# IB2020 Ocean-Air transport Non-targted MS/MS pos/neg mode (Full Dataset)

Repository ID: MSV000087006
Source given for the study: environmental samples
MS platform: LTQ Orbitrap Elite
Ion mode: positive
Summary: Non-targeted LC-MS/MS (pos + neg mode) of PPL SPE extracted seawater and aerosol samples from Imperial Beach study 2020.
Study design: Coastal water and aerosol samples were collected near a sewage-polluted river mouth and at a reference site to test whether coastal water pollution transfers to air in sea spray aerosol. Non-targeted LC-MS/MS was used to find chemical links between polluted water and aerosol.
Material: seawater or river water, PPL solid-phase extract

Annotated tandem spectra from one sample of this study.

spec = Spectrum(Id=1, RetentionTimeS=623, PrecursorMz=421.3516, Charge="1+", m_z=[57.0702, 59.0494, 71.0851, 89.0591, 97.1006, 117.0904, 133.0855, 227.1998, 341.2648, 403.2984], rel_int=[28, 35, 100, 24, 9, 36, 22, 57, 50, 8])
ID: Ion C23H49O6+, likely [M+H]+ of C23H48O6; structure open. (p = 0.93).
Annotated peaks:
  57.0702 C4H9+
  59.0494 C3H7O+
  71.0851 C5H11+
  97.1006 C7H13+
  117.0904 C6H13O2+
  227.1998 C14H27O2+
Possible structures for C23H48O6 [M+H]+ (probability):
  2-[2-[2-[2-(2-tridecoxyethoxy)ethoxy]ethoxy]ethoxy]ethanol, CCCCCCCCCCCCCOCCOCCOCCOCCOCCO, p=0.30
  CC(C)CCCCCCCCCCOCCOCCOCCOCCOCCO, p=0.05
  other, p=0.65

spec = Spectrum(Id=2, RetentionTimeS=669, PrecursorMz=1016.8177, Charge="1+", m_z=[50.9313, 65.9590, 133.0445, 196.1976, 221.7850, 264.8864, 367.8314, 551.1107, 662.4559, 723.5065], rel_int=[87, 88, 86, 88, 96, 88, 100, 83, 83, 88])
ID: Unknown.

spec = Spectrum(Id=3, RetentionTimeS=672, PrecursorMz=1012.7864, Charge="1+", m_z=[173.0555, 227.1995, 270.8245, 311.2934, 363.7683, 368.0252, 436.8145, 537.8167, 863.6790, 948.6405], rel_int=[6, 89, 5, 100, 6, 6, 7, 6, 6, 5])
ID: No annotation.

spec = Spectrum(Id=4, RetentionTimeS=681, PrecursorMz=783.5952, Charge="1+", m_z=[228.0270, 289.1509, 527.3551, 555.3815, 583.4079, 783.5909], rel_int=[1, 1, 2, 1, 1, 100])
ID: No annotation.

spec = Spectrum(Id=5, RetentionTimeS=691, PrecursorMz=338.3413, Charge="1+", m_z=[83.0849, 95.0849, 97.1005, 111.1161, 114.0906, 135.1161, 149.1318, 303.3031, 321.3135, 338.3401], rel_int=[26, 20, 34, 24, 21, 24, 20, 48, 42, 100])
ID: FA 22:1 amide, C22H43NO, [M+H]+ (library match).
Annotated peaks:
  83.0849 C6H11+
  95.0849 C7H11+
  97.1005 C7H13+
  111.1161 C8H15+
  114.0906 C6H12NO+
  135.1161 C10H15+
  149.1318 C11H17+
  303.3031 C22H39+ (loss of H2O + NH3)
  321.3135 C22H41O+ (loss of NH3)
  338.3401 precursor

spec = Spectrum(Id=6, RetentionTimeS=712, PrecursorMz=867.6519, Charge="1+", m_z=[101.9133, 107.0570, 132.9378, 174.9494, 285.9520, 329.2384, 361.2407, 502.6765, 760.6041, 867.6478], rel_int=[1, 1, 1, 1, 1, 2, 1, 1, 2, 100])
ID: No confident match or formula.

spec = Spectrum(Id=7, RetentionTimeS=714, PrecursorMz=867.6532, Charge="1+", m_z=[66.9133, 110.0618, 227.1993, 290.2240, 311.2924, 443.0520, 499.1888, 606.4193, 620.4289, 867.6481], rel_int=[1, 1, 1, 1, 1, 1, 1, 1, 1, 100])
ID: Unassigned.

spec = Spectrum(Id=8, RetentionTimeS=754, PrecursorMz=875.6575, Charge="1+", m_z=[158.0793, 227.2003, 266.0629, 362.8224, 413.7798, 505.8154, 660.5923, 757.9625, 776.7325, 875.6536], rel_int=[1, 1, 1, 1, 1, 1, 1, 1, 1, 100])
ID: No annotation.

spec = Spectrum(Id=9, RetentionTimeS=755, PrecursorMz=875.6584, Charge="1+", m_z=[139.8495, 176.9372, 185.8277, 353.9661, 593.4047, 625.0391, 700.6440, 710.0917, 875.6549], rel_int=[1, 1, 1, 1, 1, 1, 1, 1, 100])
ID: No confident match or formula.

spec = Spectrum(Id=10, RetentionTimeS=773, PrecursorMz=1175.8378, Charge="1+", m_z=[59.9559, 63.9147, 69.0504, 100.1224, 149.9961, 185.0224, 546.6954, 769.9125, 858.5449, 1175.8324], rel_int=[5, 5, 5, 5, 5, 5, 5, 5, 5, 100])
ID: Unassigned.

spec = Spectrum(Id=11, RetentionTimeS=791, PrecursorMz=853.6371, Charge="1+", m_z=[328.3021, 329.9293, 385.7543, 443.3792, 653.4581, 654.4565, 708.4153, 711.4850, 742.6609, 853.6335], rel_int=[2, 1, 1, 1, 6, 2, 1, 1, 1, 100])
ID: Unknown.

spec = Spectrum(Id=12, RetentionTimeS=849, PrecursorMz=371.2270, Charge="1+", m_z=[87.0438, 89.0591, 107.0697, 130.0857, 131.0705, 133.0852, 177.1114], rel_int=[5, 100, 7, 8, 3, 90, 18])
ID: [M+H]+ of C16H34O9: Octaethylene glycol, OCCOCCOCCOCCOCCOCCOCCOCCO, or an isomer much like it. (p = 0.93).
Annotated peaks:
  87.0438 C4H7O2+
  89.0591 C4H9O2+
  107.0697 C4H11O3+
  133.0852 C6H13O3+
  177.1114 C8H17O4+
Possible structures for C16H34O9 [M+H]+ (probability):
  Octaethylene glycol, OCCOCCOCCOCCOCCOCCOCCOCCO, p=0.46
  other, p=0.54

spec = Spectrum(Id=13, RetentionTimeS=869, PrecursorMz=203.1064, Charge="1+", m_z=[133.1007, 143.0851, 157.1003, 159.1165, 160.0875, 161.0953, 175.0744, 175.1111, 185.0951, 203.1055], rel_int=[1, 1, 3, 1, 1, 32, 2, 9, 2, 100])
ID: Ion formula C13H15O2+; adduct and structure open. (p = 1.00).
Annotated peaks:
  157.1003 C12H13+ (loss of CH2O2)
  159.1165 C12H15+ (loss of CO2)
  161.0953 C11H13O+ (loss of C2H2O)
  175.0744 C11H11O2+ (loss of C2H4)
  175.1111 C12H15O+ (loss of CO)
  185.0951 C13H13O+ (loss of H2O)
  203.1055 precursor

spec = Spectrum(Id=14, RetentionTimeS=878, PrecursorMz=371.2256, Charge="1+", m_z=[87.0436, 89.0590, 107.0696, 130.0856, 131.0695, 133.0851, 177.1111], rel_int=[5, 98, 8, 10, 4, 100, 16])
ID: [M+H]+ of C16H34O9: Octaethylene glycol, OCCOCCOCCOCCOCCOCCOCCOCCO, or an isomer much like it. (p = 0.93).
Annotated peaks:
  87.0436 C4H7O2+
  89.0590 C4H9O2+
  107.0696 C4H11O3+
  131.0695 C6H11O3+
  133.0851 C6H13O3+
  177.1111 C8H17O4+
Possible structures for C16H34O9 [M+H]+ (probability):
  Octaethylene glycol, OCCOCCOCCOCCOCCOCCOCCOCCO, p=0.46
  other, p=0.54

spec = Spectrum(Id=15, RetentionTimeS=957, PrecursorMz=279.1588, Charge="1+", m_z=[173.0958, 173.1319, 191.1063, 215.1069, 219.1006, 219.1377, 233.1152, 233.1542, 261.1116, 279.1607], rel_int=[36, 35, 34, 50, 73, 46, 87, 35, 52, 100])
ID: Ion formula C16H23O4+; adduct and structure open. (p = 1.00).
Annotated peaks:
  173.0958 C12H13O+
  173.1319 C13H17+
  191.1063 C12H15O2+ (loss of C4H8O2)
  219.1006 C13H15O3+ (loss of C3H8O)
  219.1377 C14H19O2+ (loss of C2H4O2)
  233.1152 C14H17O3+ (loss of C2H6O)
  279.1607 precursor
